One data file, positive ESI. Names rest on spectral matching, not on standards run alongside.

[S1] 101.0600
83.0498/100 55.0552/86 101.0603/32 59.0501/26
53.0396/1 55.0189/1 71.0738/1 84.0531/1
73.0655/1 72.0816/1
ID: Composition C5H9O2+; not identified further. May be an in-source fragment. RT 9.1 min.
Fragment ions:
  m/z 55.0552 C4H7+ loss of CH2O2
  m/z 59.0501 C3H7O+ loss of C2H2O
  m/z 83.0498 C5H7O+ loss of H2O
  m/z 101.0603 C5H9O2+ (precursor)

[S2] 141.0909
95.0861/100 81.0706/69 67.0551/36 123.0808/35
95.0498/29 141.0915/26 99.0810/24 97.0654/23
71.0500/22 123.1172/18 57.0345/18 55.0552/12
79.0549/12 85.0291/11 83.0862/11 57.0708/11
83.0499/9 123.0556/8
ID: Composition C8H13O2+; not identified further. RT 9.7 min.
Fragment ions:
  m/z 55.0552 C4H7+ loss of C4H6O2
  m/z 57.0345 C3H5O+ loss of C5H8O
  m/z 57.0708 C4H9+ loss of C4H4O2
  m/z 67.0551 C5H7+ loss of C3H6O2
  m/z 71.0500 C4H7O+ loss of C4H6O
  m/z 79.0549 C6H7+ loss of C2H6O2
  m/z 81.0706 C6H9+ loss of C2H4O2
  m/z 83.0499 C5H7O+ loss of C3H6O
  m/z 83.0862 C6H11+ loss of C2H2O2
  m/z 85.0291 C4H5O2+ loss of C4H8
  m/z 95.0498 C6H7O+ loss of C2H6O
  m/z 95.0861 C7H11+ loss of CH2O2
  m/z 97.0654 C6H9O+ loss of C2H4O
  m/z 99.0810 C6H11O+ loss of C2H2O
  m/z 123.0808 C8H11O+ loss of H2O
  m/z 141.0915 C8H13O2+ (precursor)

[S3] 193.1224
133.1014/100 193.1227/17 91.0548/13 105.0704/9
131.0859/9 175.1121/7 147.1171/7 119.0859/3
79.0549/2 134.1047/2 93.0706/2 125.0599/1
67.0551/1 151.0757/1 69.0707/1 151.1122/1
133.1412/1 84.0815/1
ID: Composition C12H17O2+; not identified further. RT 9.2 min.
Fragment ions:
  m/z 91.0548 C7H7+
  m/z 105.0704 C8H9+ loss of C4H8O2
  m/z 131.0859 C10H11+ loss of C2H6O2
  m/z 133.1014 C10H13+ loss of C2H4O2
  m/z 147.1171 C11H15+ loss of CH2O2
  m/z 175.1121 C12H15O+ loss of H2O
  m/z 193.1227 C12H17O2+ (precursor)
Candidates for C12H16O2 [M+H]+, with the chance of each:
  CC(=O)OC1CC2CC1C1CC=CC21 0.21
  C=C(C)C1C=CC2(C)OC(=O)CC2C1 0.06
  something else 0.73

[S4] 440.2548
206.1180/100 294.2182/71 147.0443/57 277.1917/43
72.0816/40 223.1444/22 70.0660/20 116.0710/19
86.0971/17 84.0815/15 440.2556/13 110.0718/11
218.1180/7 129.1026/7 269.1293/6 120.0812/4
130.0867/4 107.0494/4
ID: Likely formula C25H33N3O4 ([M+H]+, ion C25H34N3O4+). RT 9.2 min.
Fragment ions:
  m/z 70.0660 C4H8N+
  m/z 72.0816 C4H10N+
  m/z 84.0815 C5H10N+
  m/z 86.0971 C5H12N+
  m/z 110.0718 C5H8N3+
  m/z 116.0710 C5H10NO2+
  m/z 120.0812 C8H10N+
  m/z 129.1026 C6H13N2O+
  m/z 147.0443 C9H7O2+
  m/z 206.1180 C12H16NO2+
  m/z 218.1180 C13H16NO2+
  m/z 223.1444 C12H19N2O2+
  m/z 269.1293 C16H17N2O2+
  m/z 277.1917 C16H25N2O2+
  m/z 294.2182 C16H28N3O2+
  m/z 440.2556 C25H34N3O4+ (precursor)
Candidates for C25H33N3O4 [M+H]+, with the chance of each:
  O=C(C=Cc1ccc(O)cc1)NCCCCNCCCNC(=O)CCc1ccc(O)cc1 (in silico) 0.10
  NCCCCN(CCCNC(=O)CCc1ccc(O)cc1)C(=O)C=Cc1ccc(O)cc1 (in silico) 0.08
  something else 0.82

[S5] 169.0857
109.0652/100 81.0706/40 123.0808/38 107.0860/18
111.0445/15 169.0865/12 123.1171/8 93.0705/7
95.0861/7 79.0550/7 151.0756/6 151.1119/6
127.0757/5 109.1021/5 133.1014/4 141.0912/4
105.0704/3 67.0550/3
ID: Composition C9H13O3+; not identified further. May be an in-source fragment. RT 9.6 min.
Fragment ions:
  m/z 79.0550 C6H7+ loss of C3H6O3
  m/z 81.0706 C6H9+ loss of C3H4O3
  m/z 93.0705 C7H9+ loss of C2H4O3
  m/z 95.0861 C7H11+ loss of C2H2O3
  m/z 107.0860 C8H11+ loss of CH2O3
  m/z 109.0652 C7H9O+ loss of C2H4O2
  m/z 111.0445 C6H7O2+ loss of C3H6O
  m/z 123.0808 C8H11O+ loss of CH2O2
  m/z 127.0757 C7H11O2+ loss of C2H2O
  m/z 141.0912 C8H13O2+ loss of CO
  m/z 151.0756 C9H11O2+ loss of H2O
  m/z 169.0865 C9H13O3+ (precursor)

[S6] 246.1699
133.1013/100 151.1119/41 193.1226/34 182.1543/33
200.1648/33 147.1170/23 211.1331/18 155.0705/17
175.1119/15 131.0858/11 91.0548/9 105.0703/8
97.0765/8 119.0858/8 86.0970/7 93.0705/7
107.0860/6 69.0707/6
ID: Composition C12H24NO4+; not identified further. RT 9.7 min.
Fragment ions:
  m/z 69.0707 C5H9+
  m/z 91.0548 C7H7+
  m/z 93.0705 C7H9+
  m/z 105.0703 C8H9+
  m/z 107.0860 C8H11+
  m/z 119.0858 C9H11+
  m/z 131.0858 C10H11+
  m/z 133.1013 C10H13+
  m/z 147.1170 C11H15+ loss of CH9NO4
  m/z 151.1119 C10H15O+ loss of C2H9NO3
  m/z 175.1119 C12H15O+ loss of H9NO3
  m/z 182.1543 C11H20NO+ loss of CH2O2 + H2O
  m/z 193.1226 C12H17O2+ loss of 2 H2O + NH3
  m/z 200.1648 C11H22NO2+ loss of CH2O2
  m/z 211.1331 C12H19O3+ loss of H2O + NH3

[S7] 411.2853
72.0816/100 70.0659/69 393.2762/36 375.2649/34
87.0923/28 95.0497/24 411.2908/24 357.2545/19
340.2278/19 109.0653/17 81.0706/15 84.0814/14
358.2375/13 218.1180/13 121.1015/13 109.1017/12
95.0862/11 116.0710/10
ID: Composition C22H39N2O5+; not identified further. RT 9.7 min.
Fragment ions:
  m/z 70.0659 C4H8N+
  m/z 72.0816 C4H10N+
  m/z 81.0706 C6H9+
  m/z 84.0814 C5H10N+
  m/z 87.0923 C4H11N2+
  m/z 95.0497 C6H7O+
  m/z 95.0862 C7H11+
  m/z 109.0653 C7H9O+
  m/z 109.1017 C8H13+
  m/z 116.0710 C5H10NO2+
  m/z 121.1015 C9H13+
  m/z 218.1180 C13H16NO2+
  m/z 340.2278 C22H30NO2+ loss of H9NO3
  m/z 357.2545 C22H33N2O2+ loss of 3 H2O
  m/z 358.2375 C22H32NO3+ loss of 2 H2O + NH3
  m/z 375.2649 C22H35N2O3+ loss of 2 H2O
  m/z 393.2762 C22H37N2O4+ loss of H2O
  m/z 411.2908 C22H39N2O5+ (precursor)

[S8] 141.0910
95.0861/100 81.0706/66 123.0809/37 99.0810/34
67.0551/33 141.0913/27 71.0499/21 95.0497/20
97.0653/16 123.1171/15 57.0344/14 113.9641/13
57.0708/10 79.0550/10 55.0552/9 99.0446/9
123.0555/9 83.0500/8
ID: Composition C8H13O2+; not identified further. RT 9.4 min.
Fragment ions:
  m/z 55.0552 C4H7+ loss of C4H6O2
  m/z 57.0344 C3H5O+ loss of C5H8O
  m/z 57.0708 C4H9+ loss of C4H4O2
  m/z 67.0551 C5H7+ loss of C3H6O2
  m/z 71.0499 C4H7O+ loss of C4H6O
  m/z 79.0550 C6H7+ loss of C2H6O2
  m/z 81.0706 C6H9+ loss of C2H4O2
  m/z 83.0500 C5H7O+ loss of C3H6O
  m/z 95.0497 C6H7O+ loss of C2H6O
  m/z 95.0861 C7H11+ loss of CH2O2
  m/z 97.0653 C6H9O+ loss of C2H4O
  m/z 99.0446 C5H7O2+ loss of C3H6
  m/z 99.0810 C6H11O+ loss of C2H2O
  m/z 123.0809 C8H11O+ loss of H2O
  m/z 141.0913 C8H13O2+ (precursor)

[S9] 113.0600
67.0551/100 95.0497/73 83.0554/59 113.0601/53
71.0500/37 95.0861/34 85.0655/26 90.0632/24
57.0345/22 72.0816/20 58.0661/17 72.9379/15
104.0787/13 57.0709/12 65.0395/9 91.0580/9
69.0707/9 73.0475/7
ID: Likely formula C6H8O2 ([M+H]+, ion C6H9O2+). RT 9.2 min.
Fragment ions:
  m/z 57.0345 C3H5O+ loss of C3H4O
  m/z 57.0709 C4H9+ loss of C2O2
  m/z 65.0395 C5H5+ loss of CH4O2
  m/z 67.0551 C5H7+ loss of CH2O2
  m/z 69.0707 C5H9+ loss of CO2
  m/z 71.0500 C4H7O+ loss of C2H2O
  m/z 85.0655 C5H9O+ loss of CO
  m/z 95.0497 C6H7O+ loss of H2O
  m/z 113.0601 C6H9O2+ (precursor)

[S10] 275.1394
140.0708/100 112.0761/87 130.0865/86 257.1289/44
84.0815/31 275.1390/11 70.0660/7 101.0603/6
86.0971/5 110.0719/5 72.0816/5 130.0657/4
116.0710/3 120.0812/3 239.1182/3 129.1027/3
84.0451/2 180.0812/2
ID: Likely formula C15H18N2O3 ([M+H]+, ion C15H19N2O3+). RT 9.0 min.
Fragment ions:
  m/z 70.0660 C4H8N+
  m/z 72.0816 C4H10N+
  m/z 84.0815 C5H10N+
  m/z 86.0971 C5H12N+
  m/z 101.0603 C5H9O2+
  m/z 112.0761 C6H10NO+
  m/z 130.0865 C6H12NO2+
  m/z 140.0708 C7H10NO2+
  m/z 257.1289 C15H17N2O2+ loss of H2O
  m/z 275.1390 C15H19N2O3+ (precursor)
Candidates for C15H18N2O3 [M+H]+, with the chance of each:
  O=C(O)CCCCNCC(=O)c1c[nH]c2ccccc12 (in silico) 0.10
  something else 0.90

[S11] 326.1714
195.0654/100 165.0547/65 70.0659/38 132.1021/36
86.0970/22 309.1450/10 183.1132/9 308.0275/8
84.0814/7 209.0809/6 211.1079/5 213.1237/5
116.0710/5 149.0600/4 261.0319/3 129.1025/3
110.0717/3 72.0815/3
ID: Likely formula C15H23N3O5 ([M+H]+, ion C15H24N3O5+). RT 9.0 min.
Fragment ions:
  m/z 70.0659 C4H8N+
  m/z 84.0814 C5H10N+
  m/z 86.0970 C5H12N+
  m/z 116.0710 C5H10NO2+
  m/z 132.1021 C6H14NO2+
  m/z 165.0547 C9H9O3+
  m/z 183.1132 C9H15N2O2+
  m/z 195.0654 C10H11O4+
  m/z 209.0809 C11H13O4+
  m/z 211.1079 C10H15N2O3+
  m/z 213.1237 C10H17N2O3+
  m/z 309.1450 C15H21N2O5+ loss of NH3

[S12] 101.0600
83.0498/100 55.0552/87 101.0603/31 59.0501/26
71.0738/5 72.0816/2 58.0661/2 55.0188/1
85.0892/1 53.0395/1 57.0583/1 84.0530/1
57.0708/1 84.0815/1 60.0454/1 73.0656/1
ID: Likely formula C5H8O2 ([M+H]+, ion C5H9O2+). Likely class: Lactones. RT 9.3 min.
Fragment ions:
  m/z 55.0552 C4H7+ loss of CH2O2
  m/z 59.0501 C3H7O+ loss of C2H2O
  m/z 83.0498 C5H7O+ loss of H2O
  m/z 101.0603 C5H9O2+ (precursor)
Candidates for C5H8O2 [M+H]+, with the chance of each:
  5-valerolactone, O=C1CCCCO1 0.47
  pent-2-enoic acid, CCC=CC(=O)O 0.09
  4-ethyloxetan-2-one, CCC1CC(=O)O1 0.05
  something else 0.39

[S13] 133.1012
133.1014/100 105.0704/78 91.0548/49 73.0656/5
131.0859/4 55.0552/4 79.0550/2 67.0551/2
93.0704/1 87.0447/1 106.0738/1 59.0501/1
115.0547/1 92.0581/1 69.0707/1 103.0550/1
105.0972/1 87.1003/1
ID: Composition C10H13+; not identified further. RT 9.6 min.
Fragment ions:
  m/z 55.0552 C4H7+ loss of C6H6
  m/z 91.0548 C7H7+ loss of C3H6
  m/z 105.0704 C8H9+ loss of C2H4
  m/z 133.1014 C10H13+ (precursor)

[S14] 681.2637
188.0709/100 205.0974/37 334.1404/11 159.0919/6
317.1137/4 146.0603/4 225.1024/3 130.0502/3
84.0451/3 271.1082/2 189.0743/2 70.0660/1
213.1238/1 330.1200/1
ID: No confident match or formula. RT 9.5 min.

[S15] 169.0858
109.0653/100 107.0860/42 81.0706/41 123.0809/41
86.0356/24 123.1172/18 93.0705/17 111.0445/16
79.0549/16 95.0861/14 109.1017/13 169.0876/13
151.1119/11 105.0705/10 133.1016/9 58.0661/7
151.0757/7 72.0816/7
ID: Composition C9H13O3+; not identified further. May be an in-source fragment. RT 9.3 min.
Fragment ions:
  m/z 79.0549 C6H7+ loss of C3H6O3
  m/z 81.0706 C6H9+ loss of C3H4O3
  m/z 93.0705 C7H9+ loss of C2H4O3
  m/z 95.0861 C7H11+ loss of C2H2O3
  m/z 105.0705 C8H9+ loss of CH2O2 + H2O
  m/z 107.0860 C8H11+ loss of CH2O3
  m/z 109.0653 C7H9O+ loss of C2H4O2
  m/z 111.0445 C6H7O2+ loss of C3H6O
  m/z 123.0809 C8H11O+ loss of CH2O2
  m/z 151.0757 C9H11O2+ loss of H2O
  m/z 169.0876 C9H13O3+ (precursor)

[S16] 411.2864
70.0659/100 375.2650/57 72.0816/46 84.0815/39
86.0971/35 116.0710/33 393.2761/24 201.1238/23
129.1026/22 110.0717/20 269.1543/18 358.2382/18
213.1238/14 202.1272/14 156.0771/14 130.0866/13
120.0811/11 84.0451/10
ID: Likely formula C22H38N2O5 ([M+H]+, ion C22H39N2O5+). RT 8.9 min.
Fragment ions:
  m/z 70.0659 C4H8N+
  m/z 72.0816 C4H10N+
  m/z 84.0451 C4H6NO+
  m/z 84.0815 C5H10N+
  m/z 86.0971 C5H12N+
  m/z 116.0710 C5H10NO2+
  m/z 120.0811 C8H10N+
  m/z 129.1026 C6H13N2O+
  m/z 130.0866 C6H12NO2+
  m/z 201.1238 C9H17N2O3+
  m/z 213.1238 C10H17N2O3+
  m/z 358.2382 C22H32NO3+ loss of 2 H2O + NH3
  m/z 375.2650 C22H35N2O3+ loss of 2 H2O
  m/z 393.2761 C22H37N2O4+ loss of H2O

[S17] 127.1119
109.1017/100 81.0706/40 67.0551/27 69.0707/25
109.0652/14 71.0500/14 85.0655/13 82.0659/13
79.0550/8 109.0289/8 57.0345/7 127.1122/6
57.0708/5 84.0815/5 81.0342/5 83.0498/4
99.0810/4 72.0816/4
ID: Likely formula C8H14O ([M+H]+, ion C8H15O+). RT 9.4 min.
Fragment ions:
  m/z 57.0345 C3H5O+ loss of C5H10
  m/z 57.0708 C4H9+ loss of C4H6O
  m/z 67.0551 C5H7+ loss of C3H8O
  m/z 69.0707 C5H9+ loss of C3H6O
  m/z 71.0500 C4H7O+ loss of C4H8
  m/z 79.0550 C6H7+ loss of C2H8O
  m/z 81.0706 C6H9+ loss of C2H6O
  m/z 83.0498 C5H7O+ loss of C3H8
  m/z 85.0655 C5H9O+ loss of C3H6
  m/z 99.0810 C6H11O+ loss of C2H4
  m/z 109.1017 C8H13+ loss of H2O
  m/z 127.1122 C8H15O+ (precursor)

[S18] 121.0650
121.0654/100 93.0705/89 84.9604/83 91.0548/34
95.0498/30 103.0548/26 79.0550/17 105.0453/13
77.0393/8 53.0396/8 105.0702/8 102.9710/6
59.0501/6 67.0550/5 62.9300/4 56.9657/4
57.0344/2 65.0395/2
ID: Composition C8H9O+; not identified further. RT 9.7 min.
Fragment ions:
  m/z 53.0396 C4H5+ loss of C4H4O
  m/z 67.0550 C5H7+ loss of C3H2O
  m/z 77.0393 C6H5+ loss of C2H4O
  m/z 79.0550 C6H7+ loss of C2H2O
  m/z 91.0548 C7H7+ loss of CH2O
  m/z 93.0705 C7H9+ loss of CO
  m/z 95.0498 C6H7O+ loss of C2H2
  m/z 103.0548 C8H7+ loss of H2O
  m/z 121.0654 C8H9O+ (precursor)

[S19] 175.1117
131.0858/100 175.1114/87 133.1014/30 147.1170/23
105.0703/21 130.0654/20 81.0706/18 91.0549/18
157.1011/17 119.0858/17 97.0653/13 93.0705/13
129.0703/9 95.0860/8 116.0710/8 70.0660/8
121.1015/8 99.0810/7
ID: Composition C12H15O+; not identified further. RT 9.7 min.
Fragment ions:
  m/z 81.0706 C6H9+ loss of C6H6O
  m/z 91.0549 C7H7+ loss of C5H8O
  m/z 93.0705 C7H9+ loss of C5H6O
  m/z 95.0860 C7H11+ loss of C5H4O
  m/z 97.0653 C6H9O+ loss of C6H6
  m/z 99.0810 C6H11O+ loss of C6H4
  m/z 105.0703 C8H9+ loss of C4H6O
  m/z 119.0858 C9H11+ loss of C3H4O
  m/z 121.1015 C9H13+ loss of C3H2O
  m/z 129.0703 C10H9+ loss of C2H6O
  m/z 131.0858 C10H11+ loss of C2H4O
  m/z 133.1014 C10H13+ loss of C2H2O
  m/z 147.1170 C11H15+ loss of CO
  m/z 157.1011 C12H13+ loss of H2O
  m/z 175.1114 C12H15O+ (precursor)

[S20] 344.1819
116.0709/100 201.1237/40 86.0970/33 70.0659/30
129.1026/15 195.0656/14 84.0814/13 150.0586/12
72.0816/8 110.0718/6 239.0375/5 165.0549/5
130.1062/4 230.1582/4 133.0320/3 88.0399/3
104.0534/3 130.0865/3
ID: Likely formula C15H25N3O6 ([M+H]+, ion C15H26N3O6+). RT 9.1 min.
Fragment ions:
  m/z 70.0659 C4H8N+
  m/z 72.0816 C4H10N+
  m/z 84.0814 C5H10N+
  m/z 86.0970 C5H12N+
  m/z 110.0718 C5H8N3+
  m/z 116.0709 C5H10NO2+
  m/z 129.1026 C6H13N2O+
  m/z 165.0549 C9H9O3+
  m/z 195.0656 C10H11O4+
  m/z 201.1237 C9H17N2O3+
Candidates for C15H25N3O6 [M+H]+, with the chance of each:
  Asp-Ile-Pro, CCC(C)C(NC(=O)C(N)CC(=O)O)C(=O)N1CCCC1C(=O)O 0.11
  something else 0.89

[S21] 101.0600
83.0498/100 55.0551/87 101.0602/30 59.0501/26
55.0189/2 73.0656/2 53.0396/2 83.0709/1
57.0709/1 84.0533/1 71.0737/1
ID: Likely formula C5H8O2 ([M+H]+, ion C5H9O2+). Likely class: Lactones. RT 9.6 min.
Fragment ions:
  m/z 55.0551 C4H7+ loss of CH2O2
  m/z 59.0501 C3H7O+ loss of C2H2O
  m/z 83.0498 C5H7O+ loss of H2O
  m/z 101.0602 C5H9O2+ (precursor)
Candidates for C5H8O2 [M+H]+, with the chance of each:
  5-valerolactone, O=C1CCCCO1 0.47
  pent-2-enoic acid, CCC=CC(=O)O 0.09
  4-ethyloxetan-2-one, CCC1CC(=O)O1 0.05
  something else 0.39

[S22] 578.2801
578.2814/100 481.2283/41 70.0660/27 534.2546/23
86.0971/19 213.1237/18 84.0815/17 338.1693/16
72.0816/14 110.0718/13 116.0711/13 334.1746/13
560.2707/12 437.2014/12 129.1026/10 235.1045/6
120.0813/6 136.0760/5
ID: Likely formula C25H41N5O9 ([M+Na]+, ion C25H41N5NaO9+). RT 9.3 min.
Fragment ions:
  m/z 70.0660 C4H8N+
  m/z 72.0816 C4H10N+
  m/z 84.0815 C5H10N+
  m/z 86.0971 C5H12N+
  m/z 110.0718 C5H8N3+
  m/z 116.0711 C5H10NO2+
  m/z 120.0813 C8H10N+
  m/z 129.1026 C6H13N2O+
  m/z 136.0760 C8H10NO+
  m/z 213.1237 C10H17N2O3+
  m/z 235.1045 C7H15N4O5+
  m/z 437.2014 C18H30N4NaO7+
  m/z 481.2283 C20H34N4NaO8+ loss of C5H7NO
  m/z 534.2546 C23H37N5NaO8+ loss of C2H4O
  m/z 560.2707 C25H39N5NaO8+ loss of H2O
  m/z 578.2814 C25H41N5NaO9+ (precursor)

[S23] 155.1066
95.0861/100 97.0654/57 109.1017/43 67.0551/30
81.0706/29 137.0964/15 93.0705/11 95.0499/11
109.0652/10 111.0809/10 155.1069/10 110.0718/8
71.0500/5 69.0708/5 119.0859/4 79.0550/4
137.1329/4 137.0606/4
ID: Likely formula C9H14O2 ([M+H]+, ion C9H15O2+). RT 9.6 min.
Fragment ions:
  m/z 67.0551 C5H7+ loss of C4H8O2
  m/z 69.0708 C5H9+ loss of C4H6O2
  m/z 71.0500 C4H7O+ loss of C5H8O
  m/z 79.0550 C6H7+ loss of C3H8O2
  m/z 81.0706 C6H9+ loss of C3H6O2
  m/z 93.0705 C7H9+ loss of C2H6O2
  m/z 95.0499 C6H7O+ loss of C3H8O
  m/z 95.0861 C7H11+ loss of C2H4O2
  m/z 97.0654 C6H9O+ loss of C3H6O
  m/z 109.0652 C7H9O+ loss of C2H6O
  m/z 109.1017 C8H13+ loss of CH2O2
  m/z 111.0809 C7H11O+ loss of C2H4O
  m/z 119.0859 C9H11+ loss of 2 H2O
  m/z 137.0964 C9H13O+ loss of H2O
  m/z 155.1069 C9H15O2+ (precursor)
Candidates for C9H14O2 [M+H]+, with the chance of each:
  5-pent-1-enyloxolan-2-one, CCCC=CC1CCC(=O)O1 0.21
  something else 0.79

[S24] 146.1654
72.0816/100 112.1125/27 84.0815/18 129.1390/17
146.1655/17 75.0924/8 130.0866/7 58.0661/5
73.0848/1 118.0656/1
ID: C7H19N3, seen as [M+H]+. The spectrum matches spermidine, NCCCCNCCCN (MSI level 2). RT 8.9 min.
Fragment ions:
  m/z 58.0661 C3H8N+ loss of C4H12N2
  m/z 72.0816 C4H10N+ from *CCCCN
  m/z 75.0924 C3H11N2+ loss of C4H9N
  m/z 129.1390 C7H17N2+ loss of NH3
  m/z 146.1655 C7H20N3+ (precursor)

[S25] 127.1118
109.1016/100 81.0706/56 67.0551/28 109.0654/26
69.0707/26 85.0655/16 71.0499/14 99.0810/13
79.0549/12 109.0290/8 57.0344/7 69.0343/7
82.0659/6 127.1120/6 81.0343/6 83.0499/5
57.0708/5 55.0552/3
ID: Composition C8H15O+; not identified further. RT 9.7 min.
Fragment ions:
  m/z 57.0344 C3H5O+ loss of C5H10
  m/z 57.0708 C4H9+ loss of C4H6O
  m/z 67.0551 C5H7+ loss of C3H8O
  m/z 69.0343 C4H5O+ loss of C4H10
  m/z 69.0707 C5H9+ loss of C3H6O
  m/z 71.0499 C4H7O+ loss of C4H8
  m/z 79.0549 C6H7+ loss of C2H8O
  m/z 81.0706 C6H9+ loss of C2H6O
  m/z 83.0499 C5H7O+ loss of C3H8
  m/z 85.0655 C5H9O+ loss of C3H6
  m/z 99.0810 C6H11O+ loss of C2H4
  m/z 109.1016 C8H13+ loss of H2O
  m/z 127.1120 C8H15O+ (precursor)

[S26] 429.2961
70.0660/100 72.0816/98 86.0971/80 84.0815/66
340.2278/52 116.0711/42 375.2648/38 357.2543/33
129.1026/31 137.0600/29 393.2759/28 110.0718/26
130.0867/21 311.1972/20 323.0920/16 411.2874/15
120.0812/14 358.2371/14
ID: Likely formula C22H40N2O6 ([M+H]+, ion C22H41N2O6+). RT 9.2 min.
Fragment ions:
  m/z 70.0660 C4H8N+
  m/z 72.0816 C4H10N+
  m/z 84.0815 C5H10N+
  m/z 86.0971 C5H12N+
  m/z 116.0711 C5H10NO2+
  m/z 120.0812 C8H10N+
  m/z 129.1026 C6H13N2O+
  m/z 130.0867 C6H12NO2+
  m/z 137.0600 C8H9O2+
  m/z 311.1972 C16H27N2O4+
  m/z 340.2278 C22H30NO2+ loss of H11NO4
  m/z 357.2543 C22H33N2O2+ loss of H8O4
  m/z 375.2648 C22H35N2O3+ loss of 3 H2O
  m/z 393.2759 C22H37N2O4+ loss of 2 H2O
  m/z 411.2874 C22H39N2O5+ loss of H2O

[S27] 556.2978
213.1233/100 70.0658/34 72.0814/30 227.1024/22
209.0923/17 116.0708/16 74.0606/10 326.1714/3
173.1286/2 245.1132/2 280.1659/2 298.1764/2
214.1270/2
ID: Composition C25H42N5O9+; not identified further. RT 9.5 min.
Fragment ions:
  m/z 70.0658 C4H8N+
  m/z 72.0814 C4H10N+
  m/z 74.0606 C3H8NO+
  m/z 116.0708 C5H10NO2+
  m/z 209.0923 C10H13N2O3+
  m/z 213.1233 C10H17N2O3+

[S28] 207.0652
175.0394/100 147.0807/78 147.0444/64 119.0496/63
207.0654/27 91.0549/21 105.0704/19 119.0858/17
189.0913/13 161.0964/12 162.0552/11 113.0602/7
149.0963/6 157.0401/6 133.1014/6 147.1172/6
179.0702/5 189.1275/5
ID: Composition C11H11O4+; not identified further. RT 9.7 min.
Fragment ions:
  m/z 91.0549 C7H7+
  m/z 105.0704 C8H9+
  m/z 119.0496 C8H7O+ loss of C3H4O3
  m/z 119.0858 C9H11+ loss of C2O4
  m/z 147.0444 C9H7O2+ loss of C2H4O2
  m/z 175.0394 C10H7O3+ loss of CH4O
  m/z 179.0702 C10H11O3+ loss of CO
  m/z 207.0654 C11H11O4+ (precursor)

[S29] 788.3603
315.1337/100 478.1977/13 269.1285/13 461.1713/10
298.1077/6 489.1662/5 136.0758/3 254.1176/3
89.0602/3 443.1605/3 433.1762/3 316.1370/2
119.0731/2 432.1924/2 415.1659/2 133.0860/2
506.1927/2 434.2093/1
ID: Unknown. RT 9.0 min.

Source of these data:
Organism or sample type: Mus musculus
Instrument: Q-Exactive
Study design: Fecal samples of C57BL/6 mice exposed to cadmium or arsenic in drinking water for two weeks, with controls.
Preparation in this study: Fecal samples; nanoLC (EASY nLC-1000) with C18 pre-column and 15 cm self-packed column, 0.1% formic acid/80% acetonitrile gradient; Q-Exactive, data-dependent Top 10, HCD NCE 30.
Medium: drinking water
Strain: C57BL/6
Time: 2 weeks exposure
Material: feces
Method: nanoLC Q-Exactive positive DDA
Dataset: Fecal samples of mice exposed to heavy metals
